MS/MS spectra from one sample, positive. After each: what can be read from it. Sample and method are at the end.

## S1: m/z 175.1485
81.0702 = 57 C6H9+ / 83.0857 = 16 / 88.0216 = 32 / 91.0542 = 51 C7H7+ / 92.9501 = 11 / 93.0699 = 18 C7H9+ / 95.0857 = 38 C7H11+ / 97.0647 = 7 / 105.0700 = 147 C8H9+ / 107.0858 = 30 C8H11+ / 115.0534 = 7 / 119.0492 = 30 / 119.0856 = 440 C9H11+ / 130.0318 = 37 / 131.0849 = 11 / 133.1012 = 434 C10H13+ / 147.0436 = 9 / 147.1168 = 86 C11H15+ / 160.1249 = 11 / 173.1318 = 13 / 175.1483 = 999 C13H19+ precursor
Interpretation: Ion formula C13H19+; adduct and structure open. Confidence 1.00. Retention time: 2.8 min.
Possible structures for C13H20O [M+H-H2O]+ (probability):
  2,5,5-trimethyl-1,3,6,7-tetrahydronaphthalen-2-ol, CC1(O)CC=C2C(=CCCC2(C)C)C1, p=12%
  CC1=CC2=CC(O)CC(C)(C)C2CC1 (in silico), p=3%
  none of these, p=85%

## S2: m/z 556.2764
81.0703 = 38 / 95.0856 = 73 C7H11+ / 97.0286 = 27 / 105.0695 = 37 / 107.0851 = 42 C8H11+ / 109.1010 = 50 C8H13+ / 119.0856 = 318 C9H11+ / 120.0338 = 32 / 121.1010 = 52 C9H13+ / 125.0967 = 40 / 131.0857 = 50 C10H11+ / 133.1013 = 416 C10H13+ / 135.0805 = 37 / 135.1162 = 49 C10H15+ / 139.0759 = 30 / 147.1169 = 59 C11H15+ / 151.0388 = 440 C8H7O3+ / 158.1091 = 46 / 173.1324 = 248 C13H17+ / 175.1482 = 999 C13H19+ / 191.1429 = 543 C13H19O+ / 209.1533 = 122 C13H21O2+ / 253.8841 = 32
Interpretation: Likely formula C27H38O11 ([M+NH4]+, ion C27H42NO11+). Likely class: Tannins. Confidence 0.97. Retention time: 2.8 min.

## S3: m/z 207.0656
77.0391 = 15 / 91.0543 = 334 C7H7+ / 93.0702 = 16 / 95.0494 = 11 / 105.0705 = 12 / 107.0853 = 12 / 119.0492 = 708 C8H7O+ / 145.0283 = 14 / 145.9797 = 12 / 147.0441 = 713 C9H7O2+ / 149.0962 = 14 / 157.0394 = 19 / 161.1327 = 13 / 164.0465 = 16 / 175.0391 = 999 C10H7O3+ / 179.0701 = 60 C10H11O3+ / 192.0420 = 61 / 207.0655 = 383 C11H11O4+ precursor
Interpretation: Ion formula C11H11O4+; adduct and structure open. Likely class: Cinnamic acids and derivatives. Confidence 1.00. Retention time: 2.8 min.

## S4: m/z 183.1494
83.0494 = 17 / 85.0649 = 94 C5H9O+ / 90.9479 = 13 / 100.0758 = 181 C5H10NO+ / 113.9638 = 56 / 131.9741 = 16 / 141.9586 = 13 / 156.1385 = 999 C9H18NO+ / 159.9696 = 13 / 183.1492 = 139 C10H19N2O+ precursor
Interpretation: Likely formula C10H18N2O ([M+H]+, ion C10H19N2O+). Confidence 0.98. Retention time: 2.8 min.

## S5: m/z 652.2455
79.0544 = 28 / 93.0699 = 31 / 97.0650 = 57 C6H9O+ / 99.0443 = 36 / 105.0700 = 176 C8H9+ / 107.0492 = 46 C7H7O+ / 121.0648 = 244 C8H9O+ / 125.0600 = 71 C7H9O2+ / 131.0857 = 39 / 133.0648 = 242 C9H9O+ / 143.0703 = 71 C7H11O3+ / 143.0856 = 35 / 145.0651 = 43 C10H9O+ / 145.1012 = 289 C11H13+ / 158.0726 = 28 / 159.0808 = 91 C11H11O+ / 159.1171 = 115 C12H15+ / 161.0961 = 32 / 169.1017 = 60 C13H13+ / 173.0962 = 851 C12H13O+ / 187.1118 = 468 C13H15O+ / 197.0964 = 159 C14H13O+ / 205.1226 = 189 C13H17O2+ / 215.1070 = 999 C14H15O2+ / 233.1173 = 794 C14H17O3+ / 337.1284 = 160 C17H21O7+ / 355.1396 = 125 C17H23O8+ / 499.1814 = 41 C23H31O12+
Interpretation: Likely formula C27H38O17 ([M+NH4]+, ion C27H42NO17+). Confidence 0.80. Retention time: 2.9 min.

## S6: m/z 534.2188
79.0545 = 45 C6H7+ / 93.0701 = 45 C7H9+ / 97.0647 = 63 C6H9O+ / 99.0440 = 29 / 105.0699 = 217 C8H9+ / 107.0491 = 58 C7H7O+ / 121.0648 = 285 C8H9O+ / 125.0596 = 68 C7H9O2+ / 133.0649 = 249 C9H9O+ / 143.0706 = 57 C7H11O3+ / 145.0649 = 64 C10H9O+ / 145.1013 = 372 C11H13+ / 158.0724 = 45 / 159.0807 = 129 C11H11O+ / 159.1169 = 155 C12H15+ / 161.0965 = 33 / 169.1014 = 66 C13H13+ / 173.0963 = 999 C12H13O+ / 179.0854 = 36 / 187.1119 = 510 C13H15O+ / 197.0963 = 190 C14H13O+ / 205.1225 = 199 C13H17O2+ / 215.1070 = 927 C14H15O2+ / 233.1174 = 561 C14H17O3+ / 251.1278 = 30 / 337.1280 = 91 C17H21O7+ / 355.1398 = 55 C17H23O8+ / 499.1800 = 39
Interpretation: Likely formula C23H32O13 ([M+NH4]+, ion C23H36NO13+). Confidence 1.00. Retention time: 2.9 min.

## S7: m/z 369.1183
81.0336 = 74 C5H5O+ / 85.0287 = 29 / 91.0543 = 41 C7H7+ / 97.0285 = 10 / 109.0284 = 55 C6H5O2+ / 119.0494 = 100 C8H7O+ / 127.0391 = 10 / 147.0441 = 141 C9H7O2+ / 175.0392 = 526 C10H7O3+ / 207.0654 = 999 C11H11O4+ / 351.1081 = 137 C17H19O8+ / 369.1165 = 15 C17H21O9+ precursor
Interpretation: Ion formula C17H21O9+; adduct and structure open. Likely class: Cinnamic acids and derivatives. Confidence 1.00. Retention time: 2.9 min.

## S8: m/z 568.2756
81.0701 = 28 / 93.0699 = 22 / 95.0857 = 55 C7H11+ / 105.0701 = 100 C8H9+ / 107.0857 = 35 / 109.1014 = 61 C8H13+ / 117.0700 = 29 / 119.0856 = 358 C9H11+ / 121.1012 = 51 C9H13+ / 125.0961 = 35 / 131.0856 = 80 C10H11+ / 133.1012 = 339 C10H13+ / 135.1168 = 40 / 143.0858 = 27 / 145.0281 = 22 / 145.1014 = 61 C11H13+ / 147.1167 = 84 C11H15+ / 149.1325 = 42 C11H17+ / 158.1091 = 55 / 163.0391 = 583 C9H7O3+ / 164.0425 = 37 / 173.1326 = 290 C13H17+ / 175.1483 = 999 C13H19+ / 191.1431 = 349 C13H19O+ / 193.1585 = 25 / 209.1536 = 100 C13H21O2+ / 307.0802 = 46 / 325.0931 = 23
Interpretation: Likely formula C28H38O11 ([M+NH4]+, ion C28H42NO11+). Confidence 0.98. Retention time: 2.9 min.
Possible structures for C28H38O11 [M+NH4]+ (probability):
  CC(C=CC1(O)C(C)CC(=O)CC1(C)C)OC1OC(COC(=O)C=Cc2ccc(O)c(O)c2)C(O)C(O)C1O, p=17%
  none of these, p=83%

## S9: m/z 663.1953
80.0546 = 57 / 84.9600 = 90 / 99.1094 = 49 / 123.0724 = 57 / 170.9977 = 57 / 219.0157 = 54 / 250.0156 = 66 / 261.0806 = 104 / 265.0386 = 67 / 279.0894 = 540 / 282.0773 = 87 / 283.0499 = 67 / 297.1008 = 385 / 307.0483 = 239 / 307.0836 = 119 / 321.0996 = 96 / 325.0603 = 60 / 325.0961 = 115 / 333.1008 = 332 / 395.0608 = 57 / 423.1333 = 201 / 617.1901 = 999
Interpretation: Unknown. Retention time: 2.9 min.

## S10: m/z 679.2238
81.0337 = 20 / 81.8845 = 15 / 85.0649 = 22 / 109.0285 = 26 / 127.0394 = 28 / 177.0556 = 23 / 229.1071 = 28 / 271.0614 = 38 / 283.0601 = 449 C16H11O5+ / 295.0608 = 89 C17H11O5+ / 309.0744 = 70 / 313.0703 = 999 C17H13O6+ / 337.0708 = 455 C19H13O6+ / 349.0710 = 84 C20H13O6+ / 351.0884 = 25 / 361.0709 = 80 C21H13O6+ / 367.0815 = 205 C20H15O7+ / 379.0811 = 142 C21H15O7+ / 397.0911 = 160 C21H17O8+ / 410.1939 = 19 / 415.1029 = 185 C21H19O9+ / 433.1122 = 194 C21H21O10+
Interpretation: Likely formula C32H38O16 ([M+H]+, ion C32H39O16+). Confidence 0.99. Retention time: 2.9 min.

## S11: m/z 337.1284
79.0544 = 44 C6H7+ / 91.0545 = 40 / 93.0699 = 164 C7H9+ / 95.0495 = 53 C6H7O+ / 97.0651 = 102 C6H9O+ / 105.0700 = 280 C8H9+ / 107.0493 = 54 C7H7O+ / 117.0699 = 46 C9H9+ / 121.0648 = 531 C8H9O+ / 125.0598 = 38 / 131.0856 = 99 C10H11+ / 133.0650 = 232 C9H9O+ / 141.0700 = 49 C11H9+ / 143.0854 = 50 C11H11+ / 145.0648 = 114 C10H9O+ / 145.1014 = 576 C11H13+ / 155.0851 = 57 C12H11+ / 158.0729 = 129 C11H10O+• / 159.0806 = 157 C11H11O+ / 159.1169 = 293 C12H15+ / 169.1013 = 172 C13H13+ / 173.0963 = 999 C12H13O+ / 179.0853 = 106 C14H11+ / 187.1118 = 754 C13H15O+ / 197.0960 = 375 C14H13O+ / 205.1227 = 55 C13H17O2+ / 215.1071 = 639 C14H15O2+ / 233.1179 = 170 C14H17O3+
Interpretation: Ion formula C17H21O7+; adduct and structure open. Confidence 1.00. Retention time: 2.9 min.

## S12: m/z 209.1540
81.0701 = 36 / 83.0493 = 447 C5H7O+ / 83.0857 = 319 C6H11+ / 84.9599 = 344 / 85.9630 = 36 / 91.0543 = 36 / 93.0699 = 44 C7H9+ / 95.0491 = 144 C6H7O+ / 95.0859 = 35 / 97.0645 = 33 / 97.1011 = 78 C7H13+ / 99.0443 = 25 / 107.0856 = 140 C8H11+ / 109.0650 = 30 / 109.1013 = 207 C8H13+ / 111.0805 = 77 C7H11O+ / 121.1011 = 78 C9H13+ / 123.1170 = 115 C9H15+ / 125.0967 = 145 C8H13O+ / 133.1017 = 25 / 143.9974 = 34 / 149.1330 = 129 C11H17+ / 151.1119 = 529 C10H15O+ / 153.0909 = 87 C9H13O2+ / 167.1433 = 999 C11H19O+ / 173.1323 = 33 / 191.1428 = 69 C13H19O+ / 209.1539 = 377 C13H21O2+ precursor
Interpretation: Ion formula C13H21O2+; adduct and structure open. Confidence 1.00. Retention time: 3.0 min.

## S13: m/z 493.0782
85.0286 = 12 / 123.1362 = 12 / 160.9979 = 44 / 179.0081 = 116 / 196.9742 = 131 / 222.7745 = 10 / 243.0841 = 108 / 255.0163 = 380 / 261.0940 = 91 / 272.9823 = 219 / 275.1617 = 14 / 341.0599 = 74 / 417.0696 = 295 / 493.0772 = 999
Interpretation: No annotation. Retention time: 3.0 min.

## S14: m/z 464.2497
79.0544 = 87 C6H7+ / 81.0338 = 21 / 81.0701 = 21 / 83.0494 = 52 / 85.0286 = 321 C4H5O2+ / 87.0444 = 46 C4H7O2+ / 91.0544 = 122 C7H7+ / 93.0700 = 707 C7H9+ / 95.0855 = 18 C7H11+ / 97.0285 = 298 C5H5O2+ / 99.0439 = 18 / 103.0394 = 18 / 105.0701 = 47 C8H9+ / 107.0856 = 999 C8H11+ / 109.0283 = 26 C6H5O2+ / 115.0391 = 239 C5H7O3+ / 121.1009 = 92 / 127.0391 = 162 C6H7O3+ / 133.0498 = 155 C5H9O4+ / 133.1010 = 19 / 135.1169 = 759 C10H15+ / 145.0496 = 190 C6H9O4+ / 147.1173 = 23 C11H15+ / 150.0760 = 26 C5H12NO4+ / 241.0701 = 19 C11H13O6+ / 259.0816 = 20 C11H15O7+ / 267.1595 = 23 C15H23O4+ / 447.3498 = 19
Interpretation: C21H34O10, [M+NH4]+: CC1(C)C2CC=C(COC3OC(COC4OCC(O)(CO)C4O)C(O)C(O)C3O)C1C2 or an isomer (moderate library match). Alternative with the same formula: [(1S,5R)-6,6-Dimethylbicyclo[3.1.1]hept-2-en-2-yl]methyl 6-O-alpha-L-arabinopyranosyl-beta-D-glucopyranoside (CC1(C)C2CC=C(COC3OC(COC4OCC(O)C(O)C4O)C(O)C(O)C3O)C1C2). Compound class: Lipids and lipid-like molecules / Prenol lipids. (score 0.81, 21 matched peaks). Retention time: 3.1 min.

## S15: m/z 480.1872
81.0337 = 296 C5H5O+ / 83.0493 = 22 / 85.0286 = 837 C4H5O2+ / 87.0079 = 369 C3H3O3+ / 91.0545 = 80 C7H7+ / 97.0286 = 806 C5H5O2+ / 99.0441 = 216 C5H7O2+ / 105.0184 = 869 C3H5O4+ / 105.0331 = 135 C7H5O+ / 109.0286 = 322 C6H5O2+ / 111.0440 = 141 C6H7O2+ / 127.0391 = 999 C6H7O3+ / 129.0178 = 16 / 145.0496 = 559 C6H9O4+ / 147.0287 = 36 / 159.0291 = 198 C6H7O5+ / 167.0855 = 148 C13H11+ / 179.0855 = 15 / 189.0385 = 21 / 197.0963 = 247 C14H13O+ / 205.1026 = 17 / 213.0393 = 23 / 216.1034 = 15 / 231.0502 = 268 C9H11O7+ / 249.0607 = 34 / 403.1510 = 17 / 427.1373 = 82 / 447.3459 = 17
Interpretation: Likely formula C23H26O10 ([M+NH4]+, ion C23H30NO10+). Confidence 0.97. Retention time: 3.1 min.
Possible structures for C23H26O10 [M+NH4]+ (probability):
  O=C(O)CC(=O)OCC1OC(OC(c2ccccc2)C(O)c2ccccc2)C(O)C(O)C1O (in silico), p=16%
  none of these, p=84%

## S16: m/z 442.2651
81.0338 = 34 / 85.0286 = 999 C4H5O2+ / 87.0442 = 63 C4H7O2+ / 91.0392 = 45 C3H7O3+ / 97.0285 = 629 C5H5O2+ / 99.0441 = 46 C5H7O2+ / 103.0388 = 28 C4H7O3+ / 109.0286 = 96 C6H5O2+ / 115.0390 = 342 C5H7O3+ / 127.0390 = 435 C6H7O3+ / 133.0496 = 352 C5H9O4+ / 145.0497 = 634 C6H9O4+ / 150.0764 = 35 C5H12NO4+ / 163.0603 = 135 C6H11O5+ / 193.0499 = 22 C10H9O4+ / 199.0606 = 25 C9H11O5+ / 223.0606 = 51 C11H11O5+ / 241.0711 = 68 C11H13O6+ / 259.0810 = 58 / 277.0912 = 14 / 293.1974 = 25 / 295.1026 = 16
Interpretation: [M+NH4]+, C19H36O10, C(OC1OCC(O)C(O)C1O)C1OC(OCCCCCCCC)C(O)C(O)C1O, 2-octoxy-6-[[(2S,3R,4S,5R)-3,4,5-trihydroxyoxan-2-yl]oxymethyl]oxane-3,4,5-triol [level 2] Regioisomers cannot be ruled out by MS2. Belongs to Lipids and lipid-like molecules / Fatty Acyls. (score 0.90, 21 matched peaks). Retention time: 3.1 min.

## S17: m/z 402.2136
81.0702 = 116 C6H9+ / 91.0541 = 40 C7H7+ / 93.0700 = 90 C7H9+ / 99.0442 = 48 C5H7O2+ / 105.0700 = 208 C8H9+ / 107.0855 = 97 C8H11+ / 117.0699 = 48 C9H9+ / 119.0856 = 162 C9H11+ / 121.1013 = 105 C9H13+ / 131.0855 = 139 C10H11+ / 133.1016 = 35 / 139.0390 = 45 C7H7O3+ / 143.0857 = 104 C11H11+ / 145.1014 = 999 C11H13+ / 147.1167 = 40 / 149.0236 = 423 C8H5O3+ / 157.1012 = 238 C12H13+ / 159.1170 = 278 C12H15+ / 163.1117 = 105 C11H15O+ / 185.1330 = 330 C14H17+ / 187.1119 = 157 C13H15O+ / 199.1479 = 132 C15H19+ / 203.1435 = 101 C14H19O+ / 205.1225 = 264 C13H17O2+ / 219.1381 = 34 / 223.0961 = 33 / 227.1426 = 91 C16H19O+ / 245.1537 = 587 C16H21O2+
Interpretation: Likely formula C19H28O8 ([M+NH4]+, ion C19H32NO8+). Confidence 0.96. Retention time: 3.1 min.

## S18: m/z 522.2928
79.0543 = 29 / 81.0701 = 412 C6H9+ / 85.0285 = 34 / 93.0701 = 195 C7H9+ / 95.0856 = 157 C7H11+ / 97.0285 = 18 / 99.0806 = 21 / 105.0186 = 34 / 105.0700 = 473 C8H9+ / 107.0857 = 234 C8H11+ / 109.1013 = 438 C8H13+ / 111.1169 = 18 / 119.0857 = 999 C9H11+ / 121.1014 = 90 C9H13+ / 123.1169 = 134 C9H15+ / 127.0391 = 25 / 127.1118 = 319 C8H15O+ / 133.1012 = 272 C10H13+ / 135.1170 = 642 C10H15+ / 143.1073 = 29 / 147.1171 = 313 C11H15+ / 149.1325 = 130 C11H17+ / 161.1327 = 152 C12H17+ / 163.1481 = 23 / 175.1484 = 32 / 203.1797 = 730 C15H23+ / 221.1904 = 434 C15H25O+ / 447.3479 = 18
Interpretation: Likely formula C24H40O11 ([M+NH4]+, ion C24H44NO11+). Confidence 0.95. Retention time: 3.2 min.

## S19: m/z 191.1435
81.0702 = 67 C6H9+ / 83.0493 = 26 C5H7O+ / 85.0651 = 150 C5H9O+ / 91.0543 = 72 C7H7+ / 93.0700 = 149 C7H9+ / 95.0493 = 23 / 95.0854 = 94 C7H11+ / 97.0649 = 103 C6H9O+ / 99.0807 = 23 / 105.0701 = 226 C8H9+ / 105.9632 = 24 / 107.0857 = 502 C8H11+ / 109.0649 = 88 C7H9O+ / 109.1013 = 419 C8H13+ / 119.0856 = 99 C9H11+ / 121.0649 = 71 C8H9O+ / 121.1013 = 638 C9H13+ / 123.0805 = 369 C8H11O+ / 131.0855 = 394 C10H11+ / 133.1013 = 290 C10H13+ / 135.0805 = 220 C9H11O+ / 145.1013 = 138 C11H13+ / 147.1169 = 296 C11H15+ / 149.0964 = 71 C10H13O+ / 149.1326 = 150 C11H17+ / 158.1091 = 63 / 173.1328 = 567 C13H17+ / 191.1432 = 999 C13H19O+ precursor
Interpretation: Ion formula C13H19O+; adduct and structure open. Confidence 1.00. Retention time: 3.2 min.
Possible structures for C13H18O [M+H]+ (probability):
  4-(2,6,6-trimethylcyclohex-2-en-1-ylidene)but-3-en-2-one, CC(=O)C=C=C1C(C)=CCCC1(C)C, p=25%
  4-(6,6-dimethyl-2-bicyclo[3.1.1]hept-2-enyl)but-3-en-2-one, CC(=O)C=CC1=CCC2CC1C2(C)C, p=7%
  6,10-dimethylundeca-3,5,7,9-tetraen-2-one, CC(=O)C=CC=C(C)C=CC=C(C)C, p=4%
  CC(=O)C=CC1=C(C)CC2C1C2(C)C, p=4%
  none of these, p=60%

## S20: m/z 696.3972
95.0492 = 252 C6H7O+ / 97.0651 = 152 C6H9O+ / 107.0855 = 71 C8H11+ / 111.0806 = 518 C7H11O+ / 113.0598 = 272 C6H9O2+ / 123.0803 = 279 C8H11O+ / 137.0959 = 158 C9H13O+ / 139.0755 = 398 C8H11O2+ / 145.1011 = 244 C11H13+ / 147.1169 = 88 C11H15+ / 149.0972 = 132 / 159.1171 = 160 C12H15+ / 165.0913 = 241 / 171.1170 = 90 C13H15+ / 173.0964 = 160 C12H13O+ / 175.1122 = 70 C12H15O+ / 187.1117 = 177 C13H15O+ / 189.1274 = 254 C13H17O+ / 215.1069 = 88 / 223.1484 = 151 C17H19+ / 241.1590 = 182 C17H21O+ / 281.1896 = 85 / 369.2052 = 168 C23H29O4+ / 387.2182 = 231 C23H31O5+ / 403.2643 = 74 / 463.2825 = 300 / 481.2954 = 999 / 499.3055 = 990 C30H43O6+
Interpretation: Formula C36H54O12, ion [M+NH4]+. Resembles arvenin III (CC(C)(O)C=CC(=O)C(C)(O)C1C(O)CC2(C)C3CC=C4C(CC(OC5OC(CO)C(O)C(O)C5O)C(=O)C4(C)C)C3(C)C(=O)CC12C) but not peak for peak; possibly an isomer. Compound class: Lipids and lipid-like molecules > Steroids and steroid derivatives. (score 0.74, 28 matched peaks). Retention time: 3.2 min.

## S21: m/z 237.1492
81.0702 = 23 C6H9+ / 83.0494 = 18 C5H7O+ / 85.0286 = 21 C4H5O2+ / 91.0545 = 19 C7H7+ / 93.0700 = 34 C7H9+ / 99.0442 = 19 C5H7O2+ / 105.0699 = 19 C8H9+ / 107.0856 = 29 C8H11+ / 109.0649 = 47 C7H9O+ / 119.0856 = 26 C9H11+ / 121.0651 = 38 C8H9O+ / 131.0858 = 36 C10H11+ / 133.1011 = 28 C10H13+ / 135.0806 = 46 C9H11O+ / 137.0599 = 51 C8H9O2+ / 139.0754 = 40 C8H11O2+ / 149.1324 = 18 C11H17+ / 151.0757 = 19 C9H11O2+ / 159.1171 = 252 C12H15+ / 161.0963 = 22 C11H13O+ / 163.0390 = 51 / 163.0755 = 70 C10H11O2+ / 173.1326 = 21 C13H17+ / 177.1275 = 84 C12H17O+ / 181.0862 = 151 C10H13O3+ / 201.1276 = 19 C14H17O+ / 219.1385 = 93 C14H19O2+ / 237.1488 = 999 C14H21O3+ precursor
Interpretation: Ion formula C14H21O3+; adduct and structure open. Confidence 1.00. Retention time: 3.3 min.

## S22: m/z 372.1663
79.0545 = 77 C6H7+ / 91.0545 = 54 C7H7+ / 93.0700 = 53 C7H9+ / 97.0648 = 78 C6H9O+ / 99.0442 = 55 C5H7O2+ / 105.0700 = 266 C8H9+ / 107.0491 = 57 C7H7O+ / 107.0856 = 163 C8H11+ / 121.0648 = 279 C8H9O+ / 125.0596 = 78 C7H9O2+ / 133.0648 = 233 C9H9O+ / 143.0702 = 66 C7H11O3+ / 145.0651 = 65 C10H9O+ / 145.1013 = 384 C11H13+ / 151.0756 = 63 C9H11O2+ / 155.0858 = 37 / 158.0726 = 44 / 159.0811 = 106 C11H11O+ / 159.1171 = 166 C12H15+ / 161.0961 = 42 C11H13O+ / 169.1019 = 76 C13H13+ / 173.0963 = 999 C12H13O+ / 179.0857 = 44 C14H11+ / 187.1119 = 515 C13H15O+ / 197.0962 = 150 C14H13O+ / 205.1226 = 200 C13H17O2+ / 215.1070 = 778 C14H15O2+ / 233.1174 = 412 C14H17O3+
Interpretation: Likely formula C17H22O8 ([M+NH4]+, ion C17H26NO8+). Confidence 0.97. Retention time: 3.4 min.

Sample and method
Organism or sample type: Cucumis melo (melon)
Acquired on: Q Exactive
Time: 5 days
Treatment: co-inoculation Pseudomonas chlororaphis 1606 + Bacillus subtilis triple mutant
Material: leaves
Dataset: bacterized leaves
Keywords: Leaves changes after bacterization
